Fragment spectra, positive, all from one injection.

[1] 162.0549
{79.0553, 3.09}; {89.0380, 27.86} [C7H5+ (loss of C2H3NO2)]; {90.0433, 2.24}; {99.0243, 2.91}; {105.0687, 3.25}; {114.0003, 2.27}; {116.0494, 100.00} [C8H6N+ (loss of CH2O2)]; {117.0531, 11.65}; {134.0595, 5.17} [C8H8NO+ (loss of CO)]; {144.0444, 69.29} [C9H6NO+ (loss of H2O)]; {145.0473, 7.06}; {162.0546, 55.47} [precursor].
ID: C9H8NO2+; most likely C9H7NO2 as [M+H]+. No structure assigned. Likely class: Quinolines and derivatives. Estimated probability 0.99. Observed at 2.8 min.

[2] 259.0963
{68.9976, 2.97} [C3HO2+]; {91.0550, 2.26}; {95.0491, 5.60} [C6H7O+]; {103.0539, 4.92} [C8H7+]; {107.0490, 2.04} [C7H7O+]; {121.0653, 12.85} [C8H9O+]; {123.0444, 100.00}; {124.0480, 7.26}; {149.0600, 32.35} [C9H9O2+]; {150.0642, 3.08}.
ID: Level 3: related to the [M+H]+ ion of butein, O=C(C=Cc1ccc(O)c(O)c1)c1ccc(O)cc1O, with +H2 -O (-13.9793 Da). (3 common, 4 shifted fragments) That gives C15H14O4 ([M+H]+). Most simply a carbonyl reduced to CH2, position undetermined. The scaffold is a hypothesis. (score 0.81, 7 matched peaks). Observed at 4.0 min.

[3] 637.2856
{140.0713, 13.01} [C7H10NO2+]; {148.0762, 13.61} [C9H10NO+]; {164.0701, 18.27} [C9H10NO2+]; {166.0857, 30.08} [C9H12NO2+]; {287.1398, 21.79} [C16H19N2O3+]; {305.1523, 13.61} [C19H19N3O+•]; {307.1628, 15.41}; {309.1283, 11.88}; {311.1382, 76.76} [C18H19N2O3+]; {312.1412, 26.56}; {313.1209, 13.67} [C20H15N3O+•]; {313.1522, 25.98}; {337.1173, 25.44} [C19H17N2O4+]; {338.1259, 20.30} [C19H18N2O4+•]; {339.1328, 31.64} [C19H19N2O4+]; {452.2170, 100.00} [C25H30N3O5+]; {453.2222, 41.72}; {478.1990, 36.01} [C26H28N3O6+]; {479.2034, 19.29} [C23H31N2O9+]; {593.2928, 14.81}; {619.2822, 20.78}; {620.2756, 13.96}.
ID: C33H41N4O9+; most likely C33H40N4O9 as [M+H]+. No structure assigned. Estimated probability 0.92. Observed at 3.5 min.
Ranked candidates for C33H40N4O9 [M+H]+: 0.06 CC1=C(CCC(=O)O)C(=Cc2[nH]c(CC3NC(=O)C(C(O)CO)=C3C)c(C)c2CCC(=O)O)N=C1C=C1NC(=O)C(C)=C1CCO (in silico); 0.04 Cc1c(C=O)[nH]c(Cc2[nH]c3c(c2C)C(=O)C(C(=O)O)C3c2[nH]c(CC3NC(=O)C(CO)C3C)c(C)c2CCC(=O)O)c1CCO (in silico); 0.90 none of these

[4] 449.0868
{133.0632, 2.37}; {136.0614, 2.20}; {310.0512, 2.56}; {357.0744, 3.59}; {375.0865, 4.05} [C22H15O6+ (loss of C2H2O3)]; {385.0708, 13.05} [C23H13O6+ (loss of CH2O2 + H2O)]; {386.0732, 4.38}; {388.0864, 2.04}; {403.0809, 100.00} [C23H15O7+ (loss of CH2O2)]; {404.0844, 29.88}; {405.0844, 3.72}.
ID: C24H17O9+; most likely C24H16O9 as [M+H]+. No structure assigned. Estimated probability 0.96. Observed at 4.1 min.
Ranked candidates for C24H16O9 [M+H]+: 0.04 CC(C(=O)O)c1c(O)cc2c(c1C(=O)O)C1(OC(=O)c3ccccc31)c1ccc(O)cc1O2; 0.04 11-O-Demethyl-6-deoxypradinone I, Cc1cc2c(c(O)c1C(=O)O)-c1c(cc3c(c1O)C(=O)c1cc(O)cc(O)c1C3=O)CC2O; 0.04 CC(C(=O)O)c1ccc2c(c1C(=O)O)C(=O)OC21c2ccc(O)cc2Oc2cc(O)ccc21; 0.88 none of these

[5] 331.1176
{107.0496, 12.76} [C7H7O+]; {131.0495, 4.39} [C9H7O+]; {145.0650, 7.43} [C10H9O+]; {173.0593, 10.71} [C11H9O2+]; {179.0860, 5.87} [C14H11+]; {197.0954, 5.67} [C14H13O+]; {207.0791, 15.73}; {210.0671, 9.25}; {221.0962, 31.03} [C16H13O+]; {222.1007, 4.71}; {225.0919, 68.90} [C15H13O2+]; {226.0931, 8.26}; {239.1049, 12.96}; {249.0912, 61.08} [C17H13O2+ (loss of CH6O4)]; {250.0952, 11.37}; {253.0865, 7.51} [C16H13O3+ (loss of C2H6O3)]; {267.1020, 100.00} [C17H15O3+ (loss of CH2O2 + H2O)]; {268.1050, 20.51}; {271.0954, 8.14}; {277.0867, 14.07} [C18H13O3+ (loss of 3 H2O)]; {295.0968, 31.57} [C18H15O4+ (loss of 2 H2O)]; {296.0995, 4.45}.
ID: C18H19O6+; most likely C18H18O6 as [M+H]+. No structure assigned. Estimated probability 1.00. Observed at 3.8 min.

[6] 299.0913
{107.0496, 6.40} [C7H7O+]; {123.0428, 9.91}; {131.0509, 6.46}; {165.0705, 7.39} [C13H9+]; {179.0858, 22.66} [C14H11+]; {182.0736, 9.75}; {183.0793, 18.85}; {197.0603, 8.80} [C13H9O2+]; {197.0948, 7.99}; {207.0801, 39.55} [C15H11O+ (loss of C2H4O4)]; {208.0829, 8.62}; {210.0670, 21.90} [C14H10O2+•]; {211.0755, 24.95} [C14H11O2+ (loss of C3H4O3)]; {225.0921, 100.00} [C15H13O2+ (loss of C2H2O3)]; {226.0935, 14.00}; {227.0701, 6.61} [C14H11O3+ (loss of C3H4O2)]; {253.0862, 73.88} [C16H13O3+ (loss of CH2O2)]; {254.0880, 16.13}; {257.0801, 57.91} [C15H13O4+ (loss of C2H2O)]; {258.0871, 10.08}; {271.0942, 7.57}; {299.0912, 9.61} [precursor].
ID: Composition C17H15O5+; not identified further. Estimated probability 1.00. Observed at 3.6 min.

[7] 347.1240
{213.0653, 11.36} [C12H9N2O2+]; {213.1035, 10.00}; {227.0838, 14.93}; {227.1176, 8.40} [C14H15N2O+]; {241.1002, 8.79}; {255.0769, 31.79} [C14H11N2O3+ (loss of C3H8O3)]; {255.1145, 19.80}; {256.0820, 8.18}; {257.0926, 7.89} [C14H13N2O3+ (loss of C3H6O3)]; {265.0916, 10.16}; {269.0933, 26.22} [C15H13N2O3+ (loss of C2H6O3)]; {273.0861, 16.30} [C14H13N2O4+ (loss of C3H6O2)]; {283.1069, 60.99} [C16H15N2O3+ (loss of CH2O2 + H2O)]; {284.1124, 15.06}; {287.1008, 8.35}; {293.0946, 9.94}; {301.1168, 7.64}; {311.1034, 95.61} [C17H15N2O4+ (loss of 2 H2O)]; {312.1042, 20.18}; {329.1127, 100.00} [C17H17N2O5+ (loss of H2O)]; {330.1182, 14.82}; {347.1255, 16.65} [precursor].
ID: C17H19N2O6+; most likely C17H18N2O6 as [M+H]+. No structure assigned. Estimated probability 0.86. Observed at 3.5 min.
Ranked candidates for C17H18N2O6 [M+H]+: 0.20 O=Cc1cc(CCC(=O)O)c(Cc2[nH]c(C=O)cc2CCC(=O)O)[nH]1; 0.80 none of these

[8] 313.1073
{107.0493, 4.24} [C7H7O+]; {131.0494, 5.52} [C9H7O+]; {147.0438, 2.28}; {193.1007, 3.21}; {203.0859, 4.71} [C16H11+]; {207.0806, 5.99} [C15H11O+]; {219.0807, 5.92} [C16H11O+ (loss of C2H6O4)]; {221.0966, 27.37} [C16H13O+ (loss of C2H4O4)]; {222.0993, 4.21}; {225.0911, 13.81} [C15H13O2+ (loss of C3H4O3)]; {226.0971, 2.39}; {231.0801, 42.36} [C17H11O+ (loss of CH6O4)]; {232.0853, 8.58}; {235.0755, 7.04} [C16H11O2+ (loss of C2H6O3)]; {245.0686, 2.44}; {247.0768, 3.22}; {249.0912, 100.00} [C17H13O2+ (loss of CH2O2 + H2O)]; {250.0939, 16.80}; {251.0970, 2.47}; {253.0877, 3.94}; {263.0750, 6.14}; {277.0901, 2.69}.
ID: C18H17O5+; most likely C18H16O5 as [M+H]+. No structure assigned. Estimated probability 0.97. Observed at 3.6 min.

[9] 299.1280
{79.0544, 4.93}; {105.0429, 2.97}; {105.0691, 12.85} [C8H9+]; {107.0492, 100.00} [C7H7O+]; {108.0538, 5.37}; {121.0654, 4.16} [C8H9O+]; {131.0483, 2.86}; {133.0644, 73.63} [C9H9O+]; {134.0688, 7.81}; {145.0651, 36.84} [C10H9O+]; {146.0678, 3.48}; {147.0789, 2.68}; {149.0598, 4.18} [C9H9O2+]; {159.0801, 8.67} [C11H11O+]; {187.0757, 2.75} [C12H11O2+]; {220.0887, 2.93}; {231.0818, 2.73}; {239.0703, 8.82}; {245.0960, 8.34} [C18H13O+ (loss of 3 H2O)]; {246.1012, 2.57}; {248.0816, 2.77}; {263.1059, 4.29} [C18H15O2+ (loss of 2 H2O)].
ID: Tentative: Enterolactone (C18H18O4, [M+H]+), O=C1OCC(Cc2cccc(O)c2)C1Cc1cccc(O)c1, or a close isomer. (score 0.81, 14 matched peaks). Observed at 4.5 min.

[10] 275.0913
{91.0540, 9.38} [C7H7+]; {107.0502, 47.12} [C7H7O+]; {111.0434, 11.18} [C6H7O2+]; {119.0480, 14.65}; {120.0582, 8.87}; {121.0637, 11.18}; {123.0426, 25.10}; {131.0851, 8.80} [C10H11+]; {135.0446, 23.45} [C8H7O2+]; {137.0609, 7.00}; {139.0384, 100.00} [C7H7O3+]; {140.0420, 13.06}; {145.0664, 7.65}; {153.0552, 10.25} [C8H9O3+]; {165.0715, 15.59}; {169.0647, 7.07} [C12H9O+]; {183.0798, 6.13} [C13H11O+ (loss of C2H4O4)]; {198.0773, 8.29}; {211.0748, 11.25} [C14H11O2+ (loss of CH2O2 + H2O)]; {215.0728, 8.73}; {229.0860, 25.83} [C14H13O3+ (loss of CH2O2)]; {273.1653, 16.59}.
ID: C15H15O5+; most likely C15H14O5 as [M+H]+. No structure assigned. Estimated probability 0.92. Observed at 3.4 min.
Ranked candidates for C15H14O5 [M+H]+: 0.14 Afzelechin, Oc1ccc(C2Oc3cc(O)cc(O)c3CC2O)cc1; 0.03 Oc1ccc(C2OC2Cc2cc(O)cc(O)c2O)cc1; 0.83 none of these

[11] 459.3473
{95.0864, 25.73} [C7H11+]; {107.0865, 17.30} [C8H11+]; {119.0860, 29.35} [C9H11+]; {121.1011, 24.26} [C9H13+]; {145.1015, 33.59} [C11H13+]; {147.1167, 28.56} [C11H15+]; {159.1174, 23.68} [C12H15+]; {161.1329, 27.54} [C12H17+]; {163.1469, 20.83}; {173.1319, 28.78} [C13H17+]; {175.1486, 32.08} [C13H19+]; {177.1636, 50.24} [C13H21+]; {185.1316, 19.37}; {187.1483, 100.00} [C14H19+]; {189.1640, 34.81} [C14H21+]; {201.1629, 39.67}; {203.1778, 22.40}; {205.1569, 18.23}; {233.1534, 77.88} [C15H21O2+]; {234.1546, 17.64}; {247.1694, 27.81} [C16H23O2+]; {423.3243, 17.40} [C29H43O2+ (loss of 2 H2O)].
ID: C29H47O4+; most likely C29H46O4 as [M+H]+. No structure assigned. Estimated probability 0.97. Observed at 5.9 min.

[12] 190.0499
{89.0384, 6.49} [C7H5+]; {116.0499, 25.20} [C8H6N+ (loss of C2H2O3)]; {116.9644, 2.41}; {134.0584, 2.13}; {144.0445, 40.94} [C9H6NO+ (loss of CH2O2)]; {145.0445, 3.65}; {162.0554, 100.00} [C9H8NO2+ (loss of CO)]; {163.0579, 9.87}; {190.0512, 2.26} [precursor].
ID: C10H7NO3, seen as [M+H]+. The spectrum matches Kynurenic acid, O=C(O)c1cc(=O)c2ccccc2[nH]1 (MSI level 2). Could also be 1-oxo-1,2-dihydroisoquinoline-3-carboxylic acid (O=C(O)c1cc2ccccc2c(=O)[nH]1). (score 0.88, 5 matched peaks). Observed at 1.6 min.

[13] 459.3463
{95.0862, 13.33} [C7H11+]; {109.1019, 8.64} [C8H13+]; {119.0858, 11.32} [C9H11+]; {121.1013, 27.51} [C9H13+]; {123.0423, 7.67}; {135.1185, 6.57}; {147.1184, 10.38}; {149.1328, 10.42} [C11H17+]; {161.1330, 12.88} [C12H17+]; {165.0524, 6.76}; {173.1319, 12.65} [C13H17+]; {175.1458, 14.95}; {177.1638, 100.00} [C13H21+]; {178.1676, 13.02}; {187.1495, 7.06}; {188.1509, 5.85}; {189.1631, 17.03} [C14H21+]; {190.1691, 6.98}; {191.1797, 8.53} [C14H23+]; {203.1800, 9.17} [C15H23+]; {215.1812, 6.23}; {219.1763, 6.15}.
ID: C29H47O4+; most likely C29H46O4 as [M+H]+. No structure assigned. Estimated probability 0.90. Observed at 5.6 min.

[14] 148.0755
{77.0403, 2.55}; {78.0440, 3.18}; {103.0547, 23.83} [C8H7+ (loss of CH3NO)]; {104.0494, 36.47} [C7H6N+ (loss of C2H4O)]; {105.0334, 22.85} [C7H5O+ (loss of C2H5N)]; {105.0545, 9.90}; {106.0410, 2.74}; {118.0664, 4.10}; {120.0813, 17.15} [C8H10N+ (loss of CO)]; {124.0137, 3.22}; {130.0652, 34.94} [C9H8N+ (loss of H2O)]; {131.0701, 5.45}; {133.0523, 100.00} [C8H7NO+•]; {134.0566, 11.22}; {146.0620, 4.45}; {148.0761, 13.68} [precursor].
ID: Neutral formula C9H9NO ([M+H]+); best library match 3-methyl-2-oxindole, SMILES CC1C(=O)Nc2ccccc21. Alternative with the same formula: Cc1c(O)[nH]c2ccccc12. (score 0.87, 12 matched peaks). Observed at 3.5 min.

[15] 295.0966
{107.0494, 12.24} [C7H7O+]; {145.0652, 5.16} [C10H9O+]; {173.0596, 13.79} [C11H9O2+]; {179.0851, 11.39} [C14H11+]; {197.0955, 7.39} [C14H13O+ (loss of C4H2O3)]; {207.0803, 17.82} [C15H11O+ (loss of C3H4O3)]; {210.0684, 11.12} [C14H10O2+•]; {211.0729, 3.78}; {221.0956, 36.43} [C16H13O+ (loss of C2H2O3)]; {222.1003, 6.16}; {225.0910, 45.14} [C15H13O2+ (loss of C3H2O2)]; {226.0949, 5.64}; {231.0810, 4.30} [C17H11O+ (loss of CH2O2 + H2O)]; {239.1076, 5.33} [C16H15O2+ (loss of C2O2)]; {249.0910, 54.93} [C17H13O2+ (loss of CH2O2)]; {250.0939, 12.15}; {253.0853, 5.68} [C16H13O3+ (loss of C2H2O)]; {267.1015, 100.00} [C17H15O3+ (loss of CO)]; {268.1057, 18.64}; {277.0865, 25.12} [C18H13O3+ (loss of H2O)]; {278.0911, 5.46}; {295.0966, 28.93} [precursor].
ID: Composition C18H15O4+; not identified further. Estimated probability 1.00. Observed at 3.7 min.

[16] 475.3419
{119.0853, 11.17} [C9H11+]; {121.1012, 16.38} [C9H13+]; {131.0860, 10.79} [C10H11+]; {135.1161, 14.10} [C10H15+]; {137.0586, 10.96}; {145.1015, 19.58} [C11H13+]; {147.1163, 20.34} [C11H15+]; {149.1319, 16.27} [C11H17+]; {159.1171, 21.47} [C12H15+]; {161.1325, 12.37} [C12H17+]; {173.1312, 19.20}; {175.1479, 24.84} [C13H19+]; {177.1643, 100.00} [C13H21+]; {178.1685, 15.56}; {185.1311, 10.36}; {187.1474, 17.68} [C14H19+]; {189.1651, 22.51}; {199.1506, 16.00}; {201.1635, 19.31} [C15H21+]; {203.1812, 10.63}; {250.1767, 35.03}; {473.3208, 23.32}.
ID: C29H47O5+; most likely C29H46O5 as [M+H]+. No structure assigned. Estimated probability 0.92. Observed at 5.0 min.

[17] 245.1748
{79.0558, 14.82}; {81.0703, 17.27} [C6H9+]; {91.0546, 15.08} [C7H7+]; {93.0695, 43.75} [C7H9+]; {95.0861, 23.73} [C7H11+]; {105.0702, 21.83} [C8H9+]; {107.0859, 100.00} [C8H11+]; {108.0885, 13.90}; {109.1018, 21.39} [C8H13+]; {119.0857, 29.17} [C9H11+]; {121.1014, 72.90} [C9H13+]; {123.1161, 8.18} [C9H15+]; {125.0589, 10.06} [C7H9O2+]; {125.0960, 9.62} [C8H13O+]; {135.1167, 20.59} [C10H15+]; {139.0737, 10.69}; {153.0914, 14.60}; {161.1326, 25.51} [C12H17+ (loss of CH8O4)]; {163.1480, 97.95} [C12H19+ (loss of CH6O4)]; {164.1509, 11.45}; {173.1331, 10.61} [C13H17+ (loss of H8O4)]; {209.1536, 9.50} [C13H21O2+ (loss of 2 H2O)].
ID: Composition C13H25O4+; not identified further. Likely class: Prenol lipids. Estimated probability 1.00. Observed at 3.3 min.

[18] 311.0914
{107.0498, 11.47} [C7H7O+]; {121.0290, 3.67}; {145.0637, 7.12}; {147.0442, 4.31} [C9H7O2+]; {191.0854, 3.87}; {209.0956, 3.86}; {211.0750, 8.66} [C14H11O2+]; {219.0798, 12.96} [C16H11O+ (loss of C2H4O4)]; {220.0865, 3.71}; {221.0965, 6.99} [C16H13O+ (loss of C2H2O4)]; {231.0812, 4.53} [C17H11O+ (loss of CH4O4)]; {237.0911, 13.75} [C16H13O2+ (loss of C2H2O3)]; {247.0753, 100.00} [C17H11O2+ (loss of CH2O2 + H2O)]; {248.0791, 23.73}; {249.0874, 5.13}; {253.0868, 5.00} [C16H13O3+ (loss of C2H2O2)]; {265.0853, 18.68} [C17H13O3+ (loss of CH2O2)]; {267.1011, 3.69}; {275.0704, 5.32} [C18H11O3+ (loss of 2 H2O)]; {277.0841, 5.31}; {293.0801, 4.12} [C18H13O4+ (loss of H2O)]; {311.0923, 6.44} [precursor].
ID: C18H15O5+; most likely C18H14O5 as [M+H]+. No structure assigned. Estimated probability 0.88. Observed at 3.5 min.

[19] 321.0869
{121.0665, 0.94}; {140.0509, 0.72}; {204.0797, 1.31}; {220.0750, 1.06}; {229.0773, 4.54} [C16H9N2+ (loss of C2H4O4)]; {230.0800, 1.15}; {236.0706, 1.74} [C15H10NO2+ (loss of C3H3NO2)]; {247.0847, 1.75}; {248.0712, 2.11} [C16H10NO2+ (loss of C2H3NO2)]; {250.0861, 3.73} [C16H12NO2+ (loss of C2HNO2)]; {257.0711, 1.62} [C17H9N2O+ (loss of CH2O2 + H2O)]; {263.0784, 0.68}; {274.0760, 1.01}; {275.0818, 7.15} [C17H11N2O2+ (loss of CH2O2)]; {276.0885, 1.38}; {277.0961, 1.40}; {278.0805, 5.04} [C17H12NO3+ (loss of HNCO)]; {279.0834, 1.08}; {303.0763, 26.46} [C18H11N2O3+ (loss of H2O)]; {304.0732, 6.03}; {305.0674, 1.33}; {321.0871, 100.00} [precursor].
ID: C18H13N2O4+; most likely C18H12N2O4 as [M+H]+. No structure assigned. Estimated probability 0.96. Observed at 3.7 min.

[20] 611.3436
{123.0455, 3.81}; {152.0828, 3.56}; {194.0829, 3.14}; {259.0927, 3.71}; {289.1579, 4.64}; {301.1573, 11.99} [C20H19N3+•]; {329.1493, 7.38} [C18H21N2O4+]; {331.1638, 2.96}; {333.0667, 2.91}; {343.1648, 21.08} [C19H23N2O4+]; {344.1754, 43.97} [C22H22N3O+]; {345.1812, 7.33}; {369.2250, 3.74}; {411.2076, 3.34}; {450.2449, 2.94}; {468.2495, 100.00} [C26H34N3O5+]; {469.2518, 38.09}; {470.2563, 10.19}; {593.3344, 76.17} [C33H45N4O6+ (loss of H2O)]; {594.3368, 24.12}; {595.3434, 8.18}; {611.3474, 10.39} [precursor].
ID: C33H47N4O7+; most likely C33H46N4O7 as [M+H]+. No structure assigned. Estimated probability 0.98. Observed at 4.0 min.
Ranked candidates for C33H46N4O7 [M+H]+: 0.06 CCC1C(C=C2NC(Cc3[nH]c(CC4NC(=O)C(C(C)O)=C4C)c(C)c3CCC(=O)O)=C(CCC(=O)O)C2C)NC(=O)C1C; 0.06 CC=C1C(O)NC(Cc2[nH]c(C=c3[nH]c(=C(O)C4NC(=O)C(C)C4CC)c(C)c3CCC(=O)O)c(CCC(=O)O)c2C)C1C; 0.88 none of these

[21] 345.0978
{123.0428, 5.03}; {145.0652, 3.70}; {183.0806, 3.01}; {195.0824, 2.50}; {207.0788, 4.32}; {211.0748, 12.19} [C14H11O2+]; {219.0815, 9.32} [C16H11O+]; {225.0892, 2.99}; {235.0753, 8.74} [C16H11O2+]; {236.0794, 2.42}; {237.0906, 5.47} [C16H13O2+]; {253.0864, 25.39} [C16H13O3+ (loss of C2H4O4)]; {254.0899, 2.56}; {263.0701, 100.00} [C17H11O3+ (loss of CH6O4)]; {264.0747, 21.78}; {265.0847, 3.24}; {279.0653, 7.84} [C17H11O4+ (loss of CH6O3)]; {281.0803, 24.55} [C17H13O4+ (loss of CH2O2 + H2O)]; {282.0822, 3.91}; {291.0646, 8.21} [C18H11O4+ (loss of 3 H2O)]; {309.0762, 7.03} [C18H13O5+ (loss of 2 H2O)]; {310.0782, 2.33}.
ID: C18H17O7+; most likely C18H16O7 as [M+H]+. No structure assigned. Estimated probability 0.99. Observed at 3.0 min.

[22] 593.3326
{285.1605, 9.48} [C17H21N2O2+]; {299.1761, 48.83} [C18H23N2O2+]; {300.1836, 100.00} [C18H24N2O2+•]; {301.1873, 23.56}; {302.1884, 3.31}; {345.1823, 9.05} [C19H25N2O4+]; {346.1853, 2.50}; {424.2593, 15.84} [C25H34N3O3+]; {425.2654, 3.97}; {468.2477, 4.50} [C26H34N3O5+]; {469.2581, 19.65} [C28H37O6+]; {470.2648, 25.44} [C26H36N3O5+]; {471.2638, 5.03}; {593.3333, 51.95} [precursor].
ID: C33H45N4O6+; most likely C33H44N4O6 as [M+H]+. No structure assigned. Estimated probability 0.97. Observed at 4.3 min.
Ranked candidates for C33H44N4O6 [M+H]+: 0.49 Urobilinogen, CCC1=C(C)C(Cc2[nH]c(Cc3[nH]c(CC4NC(=O)C(C)=C4CC)c(C)c3CCC(=O)O)c(CCC(=O)O)c2C)NC1=O; 0.04 CCC=C(C)C(Cc1[nH]c(C=C2N=C(CC3NC(=O)C(C)=C3CC)C(C)=C2CCC(=O)O)c(CCC(=O)O)c1C)NC=O; 0.47 none of these

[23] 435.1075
{107.0490, 32.84} [C7H7O+]; {108.0522, 3.50}; {124.0394, 3.61}; {153.0171, 4.83}; {298.0483, 5.16}; {311.0559, 26.54} [C17H11O6+]; {312.0611, 5.14}; {323.0543, 54.59} [C18H11O6+]; {324.0587, 9.54}; {371.0906, 10.82} [C23H15O5+ (loss of CH2O2 + H2O)]; {375.0883, 3.84}; {384.0661, 5.89}; {385.0702, 4.00} [C23H13O6+ (loss of CH6O2)]; {399.0874, 44.58} [C24H15O6+ (loss of 2 H2O)]; {400.0905, 12.61}; {401.0735, 3.01}; {402.0732, 17.71} [C23H14O7+•]; {403.0809, 5.89} [C23H15O7+ (loss of CH4O)]; {417.0977, 100.00} [C24H17O7+ (loss of H2O)]; {418.1014, 24.24}; {419.1018, 4.33}; {435.1076, 19.43} [precursor].
ID: C24H19O8+; most likely C24H18O8 as [M+H]+. No structure assigned. Estimated probability 0.93. Observed at 4.1 min.

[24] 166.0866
{77.0393, 5.65}; {79.0535, 3.85} [C6H7+ from *c1ccccc1]; {80.0492, 2.82}; {84.9597, 3.54}; {91.0543, 14.53} [C7H7+ benzyl/tropylium]; {93.0700, 6.46} [C7H9+ from *Cc1ccccc1]; {95.0497, 2.14} [C6H7O+ (loss of C3H5NO)]; {103.0545, 71.39} [C8H7+ (loss of CH5NO2)]; {104.0575, 10.79}; {107.0495, 6.30} [C7H7O+ (loss of C2H5NO)]; {118.0647, 3.01} [C8H8N+ (loss of CH4O2)]; {119.0737, 2.67}; {120.0808, 100.00} [C8H10N+ phenylalanine immonium]; {121.0843, 6.86}.
ID: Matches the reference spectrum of Phenylalanine. Formula C9H11NO2, ion [M+H]+, structure NC(Cc1ccccc1)C(=O)O. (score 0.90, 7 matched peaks). Observed at 0.6 min.

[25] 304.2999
{91.0544, 100.00} [C7H7+]; {92.0574, 7.27}; {95.0862, 2.94}; {107.0850, 3.21}; {109.1019, 2.27}; {119.0856, 2.12}; {135.1178, 2.42}; {212.2368, 81.40} [C14H30N+ (loss of C7H8)]; {213.2413, 11.77}; {284.2453, 3.22}; {304.2998, 54.10} [precursor].
ID: [M]+ of C21H38N: Benzododecinium, CCCCCCCCCCCC[N+](C)(C)Cc1ccccc1, or an isomer much like it. Likely class: Benzene and substituted derivatives. Estimated probability 0.95. Observed at 6.3 min.
Ranked candidates for C21H38N [M]+: 0.95 Benzododecinium, CCCCCCCCCCCC[N+](C)(C)Cc1ccccc1; 0.05 none of these

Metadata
Organism or sample type: Ceratotherium simum simum
Mass spectrometer: maXis
Study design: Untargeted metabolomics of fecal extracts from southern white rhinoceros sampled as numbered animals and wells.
This injection: extract: methanol; material: feces; method: C18 RP-UHPLC, positive mode, Bruker maXis Impact
Data set: SD Zoo - TheWilds - Maxis
Keywords: Rhino, fecal
